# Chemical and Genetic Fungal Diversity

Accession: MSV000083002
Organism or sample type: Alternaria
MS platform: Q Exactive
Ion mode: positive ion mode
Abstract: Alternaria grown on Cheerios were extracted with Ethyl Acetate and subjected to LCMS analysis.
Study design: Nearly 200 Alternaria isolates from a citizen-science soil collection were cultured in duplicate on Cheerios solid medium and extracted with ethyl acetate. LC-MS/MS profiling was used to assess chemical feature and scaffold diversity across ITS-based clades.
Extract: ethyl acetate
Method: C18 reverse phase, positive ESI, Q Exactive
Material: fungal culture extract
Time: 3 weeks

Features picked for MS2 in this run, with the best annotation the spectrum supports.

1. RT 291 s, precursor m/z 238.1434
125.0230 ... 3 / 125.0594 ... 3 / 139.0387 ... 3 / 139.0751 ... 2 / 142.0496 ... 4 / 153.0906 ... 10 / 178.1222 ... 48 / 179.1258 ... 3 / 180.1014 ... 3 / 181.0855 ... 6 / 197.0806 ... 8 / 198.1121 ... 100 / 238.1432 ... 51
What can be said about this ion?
Composition C13H20NO3+; not identified further.
Annotated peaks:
m/z 238.1432 precursor
m/z 198.1121 C10H16NO3+ loss of C3H4
m/z 181.0855 C10H13O3+ loss of C3H7N
m/z 178.1222 C11H16NO+ loss of C2H4O2
m/z 153.0906 C9H13O2+ loss of C4H7NO

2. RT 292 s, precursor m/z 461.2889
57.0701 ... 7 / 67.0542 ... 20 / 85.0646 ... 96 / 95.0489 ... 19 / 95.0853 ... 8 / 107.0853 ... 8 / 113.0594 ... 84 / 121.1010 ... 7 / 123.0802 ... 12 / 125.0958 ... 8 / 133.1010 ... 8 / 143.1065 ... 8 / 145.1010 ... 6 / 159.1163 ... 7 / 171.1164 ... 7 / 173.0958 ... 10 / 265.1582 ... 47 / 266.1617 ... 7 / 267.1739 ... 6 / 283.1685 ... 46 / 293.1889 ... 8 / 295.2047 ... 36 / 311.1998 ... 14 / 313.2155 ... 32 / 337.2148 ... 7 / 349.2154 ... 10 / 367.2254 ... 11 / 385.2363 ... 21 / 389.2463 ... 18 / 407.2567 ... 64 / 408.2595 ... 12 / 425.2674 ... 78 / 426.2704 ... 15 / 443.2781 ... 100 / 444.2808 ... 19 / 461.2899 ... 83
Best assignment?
Composition C27H41O6+; not identified further.
Annotated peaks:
m/z 461.2899 precursor
m/z 443.2781 C27H39O5+ loss of H2O
m/z 425.2674 C27H37O4+ loss of 2 H2O
m/z 407.2567 C27H35O3+ loss of 3 H2O
m/z 389.2463 C27H33O2+ loss of H8O4
m/z 385.2363 C24H33O4+ loss of C3H8O2
m/z 367.2254 C24H31O3+ loss of C3H10O3
m/z 349.2154 C24H29O2+ loss of C3H12O4
m/z 313.2155 C21H29O2+ loss of C6H12O4
m/z 311.1998 C21H27O2+ loss of C6H14O4
m/z 295.2047 C21H27O+ loss of C6H14O5
m/z 283.1685 C19H23O2+ loss of C8H18O4
m/z 267.1739 C19H23O+ loss of C8H18O5
m/z 173.0958 C12H13O+
m/z 171.1164 C13H15+
m/z 159.1163 C12H15+
m/z 145.1010 C11H13+
m/z 143.1065 C8H15O2+
m/z 133.1010 C10H13+
m/z 125.0958 C8H13O+
m/z 123.0802 C8H11O+
m/z 113.0594 C6H9O2+
m/z 107.0853 C8H11+
m/z 95.0853 C7H11+
m/z 95.0489 C6H7O+
m/z 85.0646 C5H9O+
m/z 67.0542 C5H7+
m/z 57.0701 C4H9+

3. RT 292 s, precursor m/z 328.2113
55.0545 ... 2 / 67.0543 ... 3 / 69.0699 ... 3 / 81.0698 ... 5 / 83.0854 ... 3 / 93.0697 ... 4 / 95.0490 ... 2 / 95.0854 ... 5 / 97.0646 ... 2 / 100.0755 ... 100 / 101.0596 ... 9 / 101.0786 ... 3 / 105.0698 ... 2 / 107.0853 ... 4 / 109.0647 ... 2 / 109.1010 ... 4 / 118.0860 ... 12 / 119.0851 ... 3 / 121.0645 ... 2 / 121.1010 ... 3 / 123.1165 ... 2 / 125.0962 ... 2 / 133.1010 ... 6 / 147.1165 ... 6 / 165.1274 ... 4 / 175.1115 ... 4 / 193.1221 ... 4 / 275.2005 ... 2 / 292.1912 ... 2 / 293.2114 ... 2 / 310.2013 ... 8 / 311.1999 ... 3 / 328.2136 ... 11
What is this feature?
Composition C17H30NO5+; not identified further.
Annotated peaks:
m/z 328.2136 precursor
m/z 310.2013 C17H28NO4+ loss of H2O
m/z 193.1221 C12H17O2+ loss of C5H13NO3
m/z 175.1115 C12H15O+ loss of C5H15NO4
m/z 165.1274 C11H17O+ loss of C6H13NO4
m/z 147.1165 C11H15+ loss of C6H15NO5
m/z 133.1010 C10H13+ loss of C7H17NO5
m/z 118.0860 C5H12NO2+
m/z 109.1010 C8H13+
m/z 107.0853 C8H11+
m/z 101.0596 C5H9O2+
m/z 100.0755 C5H10NO+
m/z 95.0854 C7H11+
m/z 81.0698 C6H9+

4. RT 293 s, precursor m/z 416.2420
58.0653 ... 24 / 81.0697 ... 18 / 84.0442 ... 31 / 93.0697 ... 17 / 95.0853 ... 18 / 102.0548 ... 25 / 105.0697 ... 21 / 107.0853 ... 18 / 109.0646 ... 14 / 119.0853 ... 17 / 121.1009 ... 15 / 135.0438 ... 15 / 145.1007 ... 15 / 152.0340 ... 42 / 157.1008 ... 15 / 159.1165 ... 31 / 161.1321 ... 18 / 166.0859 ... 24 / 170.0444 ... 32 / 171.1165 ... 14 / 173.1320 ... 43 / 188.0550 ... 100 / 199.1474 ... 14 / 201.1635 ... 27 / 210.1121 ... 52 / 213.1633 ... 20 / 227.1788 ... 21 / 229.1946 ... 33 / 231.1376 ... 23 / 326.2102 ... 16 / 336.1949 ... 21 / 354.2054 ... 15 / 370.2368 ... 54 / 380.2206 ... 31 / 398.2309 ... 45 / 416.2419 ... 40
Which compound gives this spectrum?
Ion C24H34NO5+, likely [M+H]+ of C24H33NO5; structure open.
Annotated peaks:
m/z 416.2419 precursor
m/z 398.2309 C24H32NO4+ loss of H2O
m/z 380.2206 C24H30NO3+ loss of 2 H2O
m/z 370.2368 C23H32NO3+ loss of CH2O2
m/z 354.2054 C22H28NO3+ loss of C2H6O2
m/z 336.1949 C22H26NO2+ loss of C2H8O3
m/z 326.2102 C21H28NO2+ loss of C3H6O3
m/z 231.1376 C15H19O2+ loss of C9H15NO3
m/z 229.1946 C17H25+ loss of C7H9NO5
m/z 227.1788 C17H23+ loss of C7H11NO5
m/z 213.1633 C16H21+
m/z 210.1121 C11H16NO3+
m/z 201.1635 C15H21+
m/z 199.1474 C15H19+
m/z 188.0550 C7H10NO5+
m/z 173.1320 C13H17+
m/z 171.1165 C13H15+
m/z 170.0444 C7H8NO4+
m/z 166.0859 C9H12NO2+
m/z 161.1321 C12H17+
m/z 159.1165 C12H15+
m/z 157.1008 C12H13+
m/z 152.0340 C7H6NO3+
m/z 145.1007 C11H13+
m/z 135.0438 C8H7O2+
m/z 119.0853 C9H11+
m/z 109.0646 C7H9O+
m/z 107.0853 C8H11+
m/z 105.0697 C8H9+
m/z 102.0548 C4H8NO2+
m/z 95.0853 C7H11+
m/z 93.0697 C7H9+
m/z 84.0442 C4H6NO+
m/z 81.0697 C6H9+
m/z 58.0653 C3H8N+

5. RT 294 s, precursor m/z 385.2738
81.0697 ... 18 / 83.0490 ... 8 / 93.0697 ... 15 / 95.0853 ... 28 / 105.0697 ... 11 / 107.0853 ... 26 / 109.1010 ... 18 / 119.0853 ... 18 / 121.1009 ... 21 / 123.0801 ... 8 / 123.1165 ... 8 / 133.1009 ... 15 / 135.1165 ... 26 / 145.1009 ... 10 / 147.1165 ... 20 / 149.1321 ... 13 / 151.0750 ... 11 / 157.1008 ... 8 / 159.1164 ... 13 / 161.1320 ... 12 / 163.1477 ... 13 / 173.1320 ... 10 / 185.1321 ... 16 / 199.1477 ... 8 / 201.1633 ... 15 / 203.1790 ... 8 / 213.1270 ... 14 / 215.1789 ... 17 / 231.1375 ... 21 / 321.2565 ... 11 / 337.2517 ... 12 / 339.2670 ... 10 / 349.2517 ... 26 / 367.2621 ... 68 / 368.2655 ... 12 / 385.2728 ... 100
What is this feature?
Composition C25H37O3+; not identified further.
Annotated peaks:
m/z 385.2728 precursor
m/z 367.2621 C25H35O2+ loss of H2O
m/z 349.2517 C25H33O+ loss of 2 H2O
m/z 339.2670 C24H35O+ loss of CH2O2
m/z 337.2517 C24H33O+ loss of CH4O2
m/z 321.2565 C24H33+ loss of CH2O2 + H2O
m/z 231.1375 C15H19O2+ loss of C10H18O
m/z 215.1789 C16H23+ loss of C9H14O3
m/z 213.1270 C15H17O+ loss of C10H20O2
m/z 203.1790 C15H23+ loss of C10H14O3
m/z 201.1633 C15H21+ loss of C10H16O3
m/z 199.1477 C15H19+ loss of C10H18O3
m/z 185.1321 C14H17+
m/z 173.1320 C13H17+
m/z 163.1477 C12H19+
m/z 161.1320 C12H17+
m/z 159.1164 C12H15+
m/z 157.1008 C12H13+
m/z 151.0750 C9H11O2+
m/z 149.1321 C11H17+
m/z 147.1165 C11H15+
m/z 145.1009 C11H13+
m/z 135.1165 C10H15+
m/z 133.1009 C10H13+
m/z 123.1165 C9H15+
m/z 123.0801 C8H11O+
m/z 119.0853 C9H11+
m/z 109.1010 C8H13+
m/z 107.0853 C8H11+
m/z 105.0697 C8H9+
m/z 95.0853 C7H11+
m/z 93.0697 C7H9+
m/z 83.0490 C5H7O+
m/z 81.0697 C6H9+

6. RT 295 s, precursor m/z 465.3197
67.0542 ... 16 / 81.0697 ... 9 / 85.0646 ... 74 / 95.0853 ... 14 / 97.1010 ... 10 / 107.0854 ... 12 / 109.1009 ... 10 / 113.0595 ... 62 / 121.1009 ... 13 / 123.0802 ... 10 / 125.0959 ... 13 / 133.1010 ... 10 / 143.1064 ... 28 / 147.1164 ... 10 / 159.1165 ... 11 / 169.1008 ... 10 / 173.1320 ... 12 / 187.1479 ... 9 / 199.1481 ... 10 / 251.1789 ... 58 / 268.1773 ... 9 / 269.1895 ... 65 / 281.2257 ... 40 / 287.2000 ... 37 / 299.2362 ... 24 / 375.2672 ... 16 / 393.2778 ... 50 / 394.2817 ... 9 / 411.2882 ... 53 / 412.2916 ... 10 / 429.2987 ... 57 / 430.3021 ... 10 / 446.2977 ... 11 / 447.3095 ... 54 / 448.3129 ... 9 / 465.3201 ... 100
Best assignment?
Composition C27H45O6+; not identified further.
Annotated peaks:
m/z 465.3201 precursor
m/z 447.3095 C27H43O5+ loss of H2O
m/z 429.2987 C27H41O4+ loss of 2 H2O
m/z 411.2882 C27H39O3+ loss of 3 H2O
m/z 393.2778 C27H37O2+ loss of H8O4
m/z 375.2672 C27H35O+ loss of H10O5
m/z 299.2362 C21H31O+ loss of C6H14O5
m/z 287.2000 C19H27O2+ loss of C8H18O4
m/z 251.1789 C19H23+
m/z 199.1481 C15H19+
m/z 187.1479 C14H19+
m/z 173.1320 C13H17+
m/z 169.1008 C13H13+
m/z 159.1165 C12H15+
m/z 147.1164 C11H15+
m/z 143.1064 C8H15O2+
m/z 133.1010 C10H13+
m/z 125.0959 C8H13O+
m/z 123.0802 C8H11O+
m/z 113.0595 C6H9O2+
m/z 109.1009 C8H13+
m/z 107.0854 C8H11+
m/z 97.1010 C7H13+
m/z 95.0853 C7H11+
m/z 85.0646 C5H9O+
m/z 81.0697 C6H9+
m/z 67.0542 C5H7+

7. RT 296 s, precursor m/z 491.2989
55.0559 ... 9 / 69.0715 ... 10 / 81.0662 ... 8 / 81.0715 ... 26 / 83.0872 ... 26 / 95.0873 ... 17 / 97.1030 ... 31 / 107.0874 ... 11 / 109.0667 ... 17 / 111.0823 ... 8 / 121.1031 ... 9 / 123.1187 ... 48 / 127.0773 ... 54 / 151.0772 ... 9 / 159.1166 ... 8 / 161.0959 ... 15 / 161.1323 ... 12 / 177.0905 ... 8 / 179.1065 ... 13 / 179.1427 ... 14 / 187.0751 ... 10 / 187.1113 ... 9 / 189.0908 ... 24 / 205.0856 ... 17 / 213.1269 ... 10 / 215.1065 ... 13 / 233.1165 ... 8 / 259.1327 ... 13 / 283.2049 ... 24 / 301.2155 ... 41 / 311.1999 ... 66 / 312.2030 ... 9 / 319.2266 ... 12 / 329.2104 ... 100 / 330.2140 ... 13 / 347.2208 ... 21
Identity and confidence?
Composition C28H43O7+; not identified further.
Annotated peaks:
m/z 347.2208 C21H31O4+ loss of C7H12O3
m/z 329.2104 C21H29O3+ loss of C7H14O4
m/z 319.2266 C20H31O3+ loss of C8H12O4
m/z 311.1999 C21H27O2+ loss of C7H16O5
m/z 301.2155 C20H29O2+ loss of C8H14O5
m/z 283.2049 C20H27O+
m/z 259.1327 C16H19O3+
m/z 233.1165 C14H17O3+
m/z 215.1065 C14H15O2+
m/z 213.1269 C15H17O+
m/z 205.0856 C12H13O3+
m/z 189.0908 C12H13O2+
m/z 187.1113 C13H15O+
m/z 187.0751 C12H11O2+
m/z 179.1427 C12H19O+
m/z 179.1065 C11H15O2+
m/z 177.0905 C11H13O2+
m/z 161.1323 C12H17+
m/z 161.0959 C11H13O+
m/z 159.1166 C12H15+

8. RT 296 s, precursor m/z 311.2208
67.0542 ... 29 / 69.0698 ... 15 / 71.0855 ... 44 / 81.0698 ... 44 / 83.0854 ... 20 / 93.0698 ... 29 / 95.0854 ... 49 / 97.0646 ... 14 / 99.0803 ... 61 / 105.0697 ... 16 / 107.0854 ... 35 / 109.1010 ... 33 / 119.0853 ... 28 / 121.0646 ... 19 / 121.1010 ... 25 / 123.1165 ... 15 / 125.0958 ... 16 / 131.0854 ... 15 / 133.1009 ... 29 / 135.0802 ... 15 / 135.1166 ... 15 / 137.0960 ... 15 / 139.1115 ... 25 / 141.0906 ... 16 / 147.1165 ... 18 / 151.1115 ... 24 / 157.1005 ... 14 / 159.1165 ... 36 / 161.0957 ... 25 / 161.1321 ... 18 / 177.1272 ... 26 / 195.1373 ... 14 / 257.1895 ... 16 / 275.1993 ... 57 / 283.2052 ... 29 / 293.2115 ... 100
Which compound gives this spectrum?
Composition C18H31O4+; not identified further.
Annotated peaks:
m/z 293.2115 C18H29O3+ loss of H2O
m/z 275.1993 C18H27O2+ loss of 2 H2O
m/z 257.1895 C18H25O+ loss of 3 H2O
m/z 195.1373 C12H19O2+ loss of C6H12O2
m/z 177.1272 C12H17O+ loss of C6H14O3
m/z 161.1321 C12H17+ loss of C6H14O4
m/z 161.0957 C11H13O+ loss of C7H18O3
m/z 159.1165 C12H15+ loss of C6H16O4
m/z 157.1005 C12H13+ loss of C6H18O4
m/z 151.1115 C10H15O+ loss of C8H16O3
m/z 147.1165 C11H15+ loss of C7H16O4
m/z 141.0906 C8H13O2+ loss of C10H18O2
m/z 139.1115 C9H15O+ loss of C9H16O3
m/z 137.0960 C9H13O+ loss of C9H18O3
m/z 135.1166 C10H15+ loss of C8H16O4
m/z 135.0802 C9H11O+ loss of C9H20O3
m/z 133.1009 C10H13+ loss of C8H18O4
m/z 131.0854 C10H11+ loss of C8H20O4
m/z 125.0958 C8H13O+ loss of C10H18O3
m/z 123.1165 C9H15+ loss of C9H16O4
m/z 121.0646 C8H9O+ loss of C10H22O3
m/z 119.0853 C9H11+ loss of C9H20O4
m/z 109.1010 C8H13+
m/z 107.0854 C8H11+
m/z 105.0697 C8H9+
m/z 99.0803 C6H11O+
m/z 97.0646 C6H9O+
m/z 95.0854 C7H11+
m/z 93.0698 C7H9+
m/z 83.0854 C6H11+
m/z 81.0698 C6H9+
m/z 71.0855 C5H11+
m/z 69.0698 C5H9+
m/z 67.0542 C5H7+

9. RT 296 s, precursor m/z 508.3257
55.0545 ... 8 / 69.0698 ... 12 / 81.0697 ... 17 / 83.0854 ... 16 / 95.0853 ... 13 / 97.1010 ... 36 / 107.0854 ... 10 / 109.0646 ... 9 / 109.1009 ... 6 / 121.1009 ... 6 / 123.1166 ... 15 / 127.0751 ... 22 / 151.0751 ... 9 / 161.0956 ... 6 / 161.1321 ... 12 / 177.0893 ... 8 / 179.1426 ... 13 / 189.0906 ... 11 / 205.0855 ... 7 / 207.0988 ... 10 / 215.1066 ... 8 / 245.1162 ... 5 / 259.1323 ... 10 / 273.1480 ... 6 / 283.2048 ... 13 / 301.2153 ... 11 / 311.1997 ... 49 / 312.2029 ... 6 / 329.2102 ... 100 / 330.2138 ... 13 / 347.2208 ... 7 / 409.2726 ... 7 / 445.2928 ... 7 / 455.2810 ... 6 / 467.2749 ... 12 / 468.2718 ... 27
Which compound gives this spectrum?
Ion C28H46NO7+, likely [M+NH4]+ of C28H42O7; structure open.
Annotated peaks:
m/z 445.2928 C27H41O5+ loss of CH5NO2
m/z 409.2726 C27H37O3+ loss of CH9NO4
m/z 347.2208 C21H31O4+ loss of C7H15NO3
m/z 329.2102 C21H29O3+ loss of C7H17NO4
m/z 301.2153 C20H29O2+
m/z 283.2048 C20H27O+
m/z 273.1480 C17H21O3+
m/z 259.1323 C16H19O3+
m/z 245.1162 C15H17O3+
m/z 215.1066 C14H15O2+
m/z 205.0855 C12H13O3+
m/z 189.0906 C12H13O2+
m/z 179.1426 C12H19O+
m/z 161.1321 C12H17+
m/z 161.0956 C11H13O+
m/z 151.0751 C9H11O2+
m/z 127.0751 C7H11O2+
m/z 123.1166 C9H15+
m/z 109.1009 C8H13+
m/z 109.0646 C7H9O+
m/z 107.0854 C8H11+
m/z 97.1010 C7H13+
m/z 95.0853 C7H11+
m/z 83.0854 C6H11+
m/z 81.0697 C6H9+
m/z 69.0698 C5H9+
m/z 55.0545 C4H7+

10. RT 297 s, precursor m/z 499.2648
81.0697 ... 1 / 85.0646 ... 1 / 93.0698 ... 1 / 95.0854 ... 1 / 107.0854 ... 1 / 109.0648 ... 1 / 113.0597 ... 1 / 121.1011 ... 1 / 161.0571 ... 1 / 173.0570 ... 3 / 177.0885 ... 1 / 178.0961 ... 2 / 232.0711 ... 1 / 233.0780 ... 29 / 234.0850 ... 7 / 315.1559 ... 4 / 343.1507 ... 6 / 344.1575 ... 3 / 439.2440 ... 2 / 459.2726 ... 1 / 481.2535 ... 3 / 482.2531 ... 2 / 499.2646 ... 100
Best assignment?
Ion C27H40NaO7+, likely [M+Na]+ of C27H40O7; structure open.
Ranked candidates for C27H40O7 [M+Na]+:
asnovolin I, COC(=O)CCC1(C)C(C(C)(C)O)CCC(C)C12CC1(C)C(C)=C(C(=O)OC)C(=O)C(C)=C1O2 0.13
none of these 0.87
Annotated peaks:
m/z 499.2646 precursor
m/z 481.2535 C27H38NaO6+ loss of H2O
m/z 459.2726 C27H39O6+ loss of HNaO
m/z 439.2440 C25H36NaO5+ loss of C2H4O2
m/z 343.1507 C18H24NaO5+ loss of C9H16O2
m/z 315.1559 C17H24NaO4+ loss of C10H16O3
m/z 234.0850 C11H15NaO4+•
m/z 233.0780 C11H14NaO4+
m/z 173.0570 C9H10NaO2+

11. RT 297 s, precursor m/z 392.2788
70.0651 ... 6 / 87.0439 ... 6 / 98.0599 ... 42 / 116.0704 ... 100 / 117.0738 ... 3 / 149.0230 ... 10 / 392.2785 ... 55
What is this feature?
Best ion formula, uncertain: C23H38NO4+. Another ion of the same compound would help confirm this.
Annotated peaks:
m/z 392.2785 precursor
m/z 149.0230 C8H5O3+
m/z 116.0704 C5H10NO2+
m/z 98.0599 C5H8NO+
m/z 87.0439 C4H7O2+
m/z 70.0651 C4H8N+

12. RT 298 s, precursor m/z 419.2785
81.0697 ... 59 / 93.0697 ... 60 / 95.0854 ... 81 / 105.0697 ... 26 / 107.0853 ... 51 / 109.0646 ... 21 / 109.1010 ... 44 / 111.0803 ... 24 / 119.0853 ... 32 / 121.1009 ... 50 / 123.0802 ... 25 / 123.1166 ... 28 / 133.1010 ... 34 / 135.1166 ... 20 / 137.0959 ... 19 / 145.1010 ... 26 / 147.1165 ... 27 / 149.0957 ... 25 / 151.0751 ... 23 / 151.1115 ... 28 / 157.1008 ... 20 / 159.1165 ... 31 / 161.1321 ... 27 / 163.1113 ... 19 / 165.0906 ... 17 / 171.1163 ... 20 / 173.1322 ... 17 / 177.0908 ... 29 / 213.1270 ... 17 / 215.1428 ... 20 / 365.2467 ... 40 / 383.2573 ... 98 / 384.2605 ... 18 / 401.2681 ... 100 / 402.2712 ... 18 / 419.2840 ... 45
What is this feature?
Ion C25H39O5+, likely [M+H]+ of C25H38O5; structure open.
Annotated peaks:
m/z 401.2681 C25H37O4+ loss of H2O
m/z 383.2573 C25H35O3+ loss of 2 H2O
m/z 365.2467 C25H33O2+ loss of 3 H2O
m/z 215.1428 C15H19O+
m/z 213.1270 C15H17O+
m/z 177.0908 C11H13O2+
m/z 173.1322 C13H17+
m/z 171.1163 C13H15+
m/z 165.0906 C10H13O2+
m/z 163.1113 C11H15O+
m/z 161.1321 C12H17+
m/z 159.1165 C12H15+
m/z 157.1008 C12H13+
m/z 151.1115 C10H15O+
m/z 151.0751 C9H11O2+
m/z 149.0957 C10H13O+
m/z 147.1165 C11H15+
m/z 145.1010 C11H13+
m/z 137.0959 C9H13O+
m/z 135.1166 C10H15+
m/z 133.1010 C10H13+
m/z 123.1166 C9H15+
m/z 123.0802 C8H11O+
m/z 119.0853 C9H11+
m/z 111.0803 C7H11O+
m/z 109.1010 C8H13+
m/z 109.0646 C7H9O+
m/z 107.0853 C8H11+
m/z 105.0697 C8H9+
m/z 95.0854 C7H11+
m/z 93.0697 C7H9+
m/z 81.0697 C6H9+

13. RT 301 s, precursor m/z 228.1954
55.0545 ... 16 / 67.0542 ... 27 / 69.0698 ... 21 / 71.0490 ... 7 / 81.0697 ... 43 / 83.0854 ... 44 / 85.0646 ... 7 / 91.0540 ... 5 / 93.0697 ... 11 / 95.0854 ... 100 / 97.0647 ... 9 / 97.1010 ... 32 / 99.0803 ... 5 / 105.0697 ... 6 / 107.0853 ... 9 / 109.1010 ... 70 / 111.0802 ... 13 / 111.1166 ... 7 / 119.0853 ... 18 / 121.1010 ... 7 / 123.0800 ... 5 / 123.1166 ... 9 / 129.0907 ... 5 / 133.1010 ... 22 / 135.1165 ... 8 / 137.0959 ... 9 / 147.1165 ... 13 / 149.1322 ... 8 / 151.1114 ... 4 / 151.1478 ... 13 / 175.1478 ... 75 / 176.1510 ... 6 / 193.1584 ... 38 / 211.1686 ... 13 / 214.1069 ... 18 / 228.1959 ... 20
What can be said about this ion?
Composition C13H26NO2+; not identified further. Likely class: Fatty Acyls.
Annotated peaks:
m/z 228.1959 precursor
m/z 211.1686 C13H23O2+ loss of NH3
m/z 193.1584 C13H21O+ loss of H2O + NH3
m/z 175.1478 C13H19+ loss of 2 H2O + NH3
m/z 151.1478 C11H19+ loss of C2H7NO2
m/z 151.1114 C10H15O+ loss of C3H11NO
m/z 149.1322 C11H17+ loss of C2H9NO2
m/z 147.1165 C11H15+ loss of C2H11NO2
m/z 135.1165 C10H15+ loss of C3H11NO2
m/z 133.1010 C10H13+ loss of C3H13NO2
m/z 129.0907 C7H13O2+ loss of C6H13N
m/z 123.1166 C9H15+ loss of C4H11NO2
m/z 123.0800 C8H11O+ loss of C5H15NO
m/z 119.0853 C9H11+ loss of C4H15NO2
m/z 111.1166 C8H15+ loss of C5H11NO2
m/z 111.0802 C7H11O+ loss of C6H15NO
m/z 109.1010 C8H13+ loss of C5H13NO2
m/z 107.0853 C8H11+ loss of C5H15NO2
m/z 105.0697 C8H9+ loss of C5H17NO2
m/z 99.0803 C6H11O+ loss of C7H15NO
m/z 97.1010 C7H13+ loss of C6H13NO2
m/z 97.0647 C6H9O+ loss of C7H17NO
m/z 95.0854 C7H11+ loss of C6H15NO2
m/z 93.0697 C7H9+ loss of C6H17NO2
m/z 91.0540 C7H7+ loss of C6H19NO2
m/z 85.0646 C5H9O+ loss of C8H17NO
m/z 83.0854 C6H11+ loss of C7H15NO2
m/z 81.0697 C6H9+ loss of C7H17NO2
m/z 71.0490 C4H7O+ loss of C9H19NO
m/z 69.0698 C5H9+ loss of C8H17NO2
m/z 67.0542 C5H7+ loss of C8H19NO2
m/z 55.0545 C4H7+ loss of C9H19NO2

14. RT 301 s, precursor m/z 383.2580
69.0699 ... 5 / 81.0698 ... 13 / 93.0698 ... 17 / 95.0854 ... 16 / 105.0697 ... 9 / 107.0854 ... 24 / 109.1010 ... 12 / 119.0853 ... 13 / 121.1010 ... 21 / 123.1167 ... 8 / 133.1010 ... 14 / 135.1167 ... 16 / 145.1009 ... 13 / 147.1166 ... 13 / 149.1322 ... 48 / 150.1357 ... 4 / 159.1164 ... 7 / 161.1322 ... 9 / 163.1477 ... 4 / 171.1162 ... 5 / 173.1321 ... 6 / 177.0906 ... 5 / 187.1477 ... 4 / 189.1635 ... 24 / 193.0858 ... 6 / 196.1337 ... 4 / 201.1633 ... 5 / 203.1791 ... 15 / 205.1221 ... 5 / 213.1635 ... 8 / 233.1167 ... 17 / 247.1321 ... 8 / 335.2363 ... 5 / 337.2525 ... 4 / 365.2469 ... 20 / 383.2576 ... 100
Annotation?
Composition C25H35O3+; not identified further.
Annotated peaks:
m/z 383.2576 precursor
m/z 365.2469 C25H33O2+ loss of H2O
m/z 337.2525 C24H33O+ loss of CH2O2
m/z 335.2363 C24H31O+ loss of CH4O2
m/z 247.1321 C15H19O3+ loss of C10H16
m/z 233.1167 C14H17O3+ loss of C11H18
m/z 213.1635 C16H21+ loss of C9H14O3
m/z 205.1221 C13H17O2+ loss of C12H18O
m/z 203.1791 C15H23+ loss of C10H12O3
m/z 201.1633 C15H21+ loss of C10H14O3
m/z 193.0858 C11H13O3+ loss of C14H22
m/z 189.1635 C14H21+ loss of C11H14O3
m/z 187.1477 C14H19+ loss of C11H16O3
m/z 177.0906 C11H13O2+
m/z 173.1321 C13H17+
m/z 171.1162 C13H15+
m/z 163.1477 C12H19+
m/z 161.1322 C12H17+
m/z 159.1164 C12H15+
m/z 149.1322 C11H17+
m/z 147.1166 C11H15+
m/z 145.1009 C11H13+
m/z 135.1167 C10H15+
m/z 133.1010 C10H13+
m/z 123.1167 C9H15+
m/z 119.0853 C9H11+
m/z 109.1010 C8H13+
m/z 107.0854 C8H11+
m/z 105.0697 C8H9+
m/z 95.0854 C7H11+
m/z 93.0698 C7H9+
m/z 81.0698 C6H9+
m/z 69.0699 C5H9+

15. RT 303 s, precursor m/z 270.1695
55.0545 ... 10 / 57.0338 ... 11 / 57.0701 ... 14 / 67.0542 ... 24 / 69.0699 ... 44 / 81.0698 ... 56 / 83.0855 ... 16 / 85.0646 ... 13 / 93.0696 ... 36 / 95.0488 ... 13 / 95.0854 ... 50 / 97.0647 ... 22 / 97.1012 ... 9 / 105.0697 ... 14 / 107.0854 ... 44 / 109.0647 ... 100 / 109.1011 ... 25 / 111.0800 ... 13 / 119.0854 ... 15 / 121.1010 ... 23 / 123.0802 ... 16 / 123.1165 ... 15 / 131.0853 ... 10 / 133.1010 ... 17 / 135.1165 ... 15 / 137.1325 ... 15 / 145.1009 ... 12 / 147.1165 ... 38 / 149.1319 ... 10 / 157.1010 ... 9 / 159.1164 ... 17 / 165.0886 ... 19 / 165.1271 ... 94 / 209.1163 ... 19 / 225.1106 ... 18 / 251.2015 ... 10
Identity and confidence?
Composition C14H24NO4+; not identified further.
Annotated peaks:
m/z 209.1163 C12H17O3+ loss of C2H7NO
m/z 165.1271 C11H17O+ loss of C3H7NO3
m/z 159.1164 C12H15+ loss of C2H9NO4
m/z 157.1010 C12H13+ loss of C2H11NO4
m/z 149.1319 C11H17+ loss of C3H7NO4
m/z 147.1165 C11H15+ loss of C3H9NO4
m/z 145.1009 C11H13+ loss of C3H11NO4
m/z 137.1325 C10H17+ loss of C4H7NO4
m/z 135.1165 C10H15+ loss of C4H9NO4
m/z 133.1010 C10H13+ loss of C4H11NO4
m/z 131.0853 C10H11+ loss of C4H13NO4
m/z 123.1165 C9H15+ loss of C5H9NO4
m/z 123.0802 C8H11O+ loss of C6H13NO3
m/z 119.0854 C9H11+ loss of C5H13NO4
m/z 111.0800 C7H11O+ loss of C7H13NO3
m/z 109.1011 C8H13+ loss of C6H11NO4
m/z 109.0647 C7H9O+ loss of C7H15NO3
m/z 107.0854 C8H11+ loss of C6H13NO4
m/z 105.0697 C8H9+ loss of C6H15NO4
m/z 97.1012 C7H13+ loss of C7H11NO4
m/z 97.0647 C6H9O+ loss of C8H15NO3
m/z 95.0854 C7H11+ loss of C7H13NO4
m/z 95.0488 C6H7O+ loss of C8H17NO3
m/z 93.0696 C7H9+ loss of C7H15NO4
m/z 85.0646 C5H9O+ loss of C9H15NO3
m/z 83.0855 C6H11+ loss of C8H13NO4
m/z 81.0698 C6H9+ loss of C8H15NO4
m/z 69.0699 C5H9+
m/z 67.0542 C5H7+
m/z 57.0701 C4H9+
m/z 57.0338 C3H5O+
m/z 55.0545 C4H7+

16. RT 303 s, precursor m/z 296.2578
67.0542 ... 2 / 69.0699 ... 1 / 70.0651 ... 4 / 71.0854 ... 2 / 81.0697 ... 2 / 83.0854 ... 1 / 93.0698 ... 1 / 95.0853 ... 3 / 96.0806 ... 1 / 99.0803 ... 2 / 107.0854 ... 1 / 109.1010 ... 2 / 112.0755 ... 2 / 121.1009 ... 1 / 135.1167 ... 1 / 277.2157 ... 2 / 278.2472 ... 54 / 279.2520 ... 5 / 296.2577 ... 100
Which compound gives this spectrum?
Composition C18H34NO2+; not identified further.
Annotated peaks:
m/z 296.2577 precursor
m/z 278.2472 C18H32NO+ loss of H2O
m/z 112.0755 C6H10NO+ loss of C12H24O
m/z 95.0853 C7H11+
m/z 81.0697 C6H9+
m/z 70.0651 C4H8N+

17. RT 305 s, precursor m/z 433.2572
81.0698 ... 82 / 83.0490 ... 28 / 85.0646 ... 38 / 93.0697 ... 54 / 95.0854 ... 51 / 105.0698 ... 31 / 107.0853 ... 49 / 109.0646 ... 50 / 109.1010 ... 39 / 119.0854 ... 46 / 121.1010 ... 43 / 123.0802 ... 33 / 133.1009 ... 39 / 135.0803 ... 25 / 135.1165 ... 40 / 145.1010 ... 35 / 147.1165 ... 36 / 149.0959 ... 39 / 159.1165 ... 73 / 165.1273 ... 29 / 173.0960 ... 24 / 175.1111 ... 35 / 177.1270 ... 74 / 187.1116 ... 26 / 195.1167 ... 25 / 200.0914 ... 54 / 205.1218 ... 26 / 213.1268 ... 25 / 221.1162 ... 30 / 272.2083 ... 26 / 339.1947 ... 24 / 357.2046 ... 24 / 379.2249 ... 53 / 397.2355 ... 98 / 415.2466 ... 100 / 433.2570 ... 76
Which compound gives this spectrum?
Composition C25H37O6+; not identified further.
Annotated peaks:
m/z 433.2570 precursor
m/z 415.2466 C25H35O5+ loss of H2O
m/z 397.2355 C25H33O4+ loss of 2 H2O
m/z 379.2249 C25H31O3+ loss of 3 H2O
m/z 357.2046 C22H29O4+ loss of C3H8O2
m/z 339.1947 C22H27O3+ loss of C3H10O3
m/z 221.1162 C13H17O3+
m/z 213.1268 C15H17O+
m/z 205.1218 C13H17O2+
m/z 195.1167 C15H15+
m/z 187.1116 C13H15O+
m/z 177.1270 C12H17O+
m/z 175.1111 C12H15O+
m/z 173.0960 C12H13O+
m/z 165.1273 C11H17O+
m/z 159.1165 C12H15+
m/z 149.0959 C10H13O+
m/z 147.1165 C11H15+
m/z 145.1010 C11H13+
m/z 135.1165 C10H15+
m/z 135.0803 C9H11O+
m/z 133.1009 C10H13+
m/z 123.0802 C8H11O+
m/z 119.0854 C9H11+
m/z 109.1010 C8H13+
m/z 109.0646 C7H9O+
m/z 107.0853 C8H11+
m/z 105.0698 C8H9+
m/z 95.0854 C7H11+
m/z 93.0697 C7H9+
m/z 85.0646 C5H9O+
m/z 83.0490 C5H7O+
m/z 81.0698 C6H9+

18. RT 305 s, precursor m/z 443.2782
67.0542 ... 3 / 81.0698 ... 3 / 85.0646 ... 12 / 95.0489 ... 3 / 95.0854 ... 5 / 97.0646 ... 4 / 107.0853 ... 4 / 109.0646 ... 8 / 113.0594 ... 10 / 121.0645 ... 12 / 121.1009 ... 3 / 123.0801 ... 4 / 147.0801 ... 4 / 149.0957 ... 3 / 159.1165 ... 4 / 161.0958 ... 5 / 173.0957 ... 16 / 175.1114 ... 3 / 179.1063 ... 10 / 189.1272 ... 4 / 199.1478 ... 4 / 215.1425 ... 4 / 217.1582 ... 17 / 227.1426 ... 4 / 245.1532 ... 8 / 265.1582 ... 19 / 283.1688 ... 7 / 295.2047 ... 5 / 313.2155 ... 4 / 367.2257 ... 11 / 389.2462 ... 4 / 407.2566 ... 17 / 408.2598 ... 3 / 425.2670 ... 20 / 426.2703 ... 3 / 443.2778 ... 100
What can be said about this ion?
Composition C27H39O5+; not identified further.
Annotated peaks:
m/z 443.2778 precursor
m/z 425.2670 C27H37O4+ loss of H2O
m/z 407.2566 C27H35O3+ loss of 2 H2O
m/z 389.2462 C27H33O2+ loss of 3 H2O
m/z 367.2257 C24H31O3+ loss of C3H8O2
m/z 313.2155 C21H29O2+ loss of C6H10O3
m/z 295.2047 C21H27O+ loss of C6H12O4
m/z 283.1688 C19H23O2+ loss of C8H16O3
m/z 265.1582 C19H21O+ loss of C8H18O4
m/z 245.1532 C16H21O2+ loss of C11H18O3
m/z 227.1426 C16H19O+
m/z 217.1582 C15H21O+
m/z 215.1425 C15H19O+
m/z 199.1478 C15H19+
m/z 189.1272 C13H17O+
m/z 179.1063 C11H15O2+
m/z 175.1114 C12H15O+
m/z 173.0957 C12H13O+
m/z 161.0958 C11H13O+
m/z 159.1165 C12H15+
m/z 149.0957 C10H13O+
m/z 147.0801 C10H11O+
m/z 123.0801 C8H11O+
m/z 121.0645 C8H9O+
m/z 113.0594 C6H9O2+
m/z 109.0646 C7H9O+
m/z 107.0853 C8H11+
m/z 97.0646 C6H9O+
m/z 95.0854 C7H11+
m/z 95.0489 C6H7O+
m/z 85.0646 C5H9O+
m/z 81.0698 C6H9+
m/z 67.0542 C5H7+
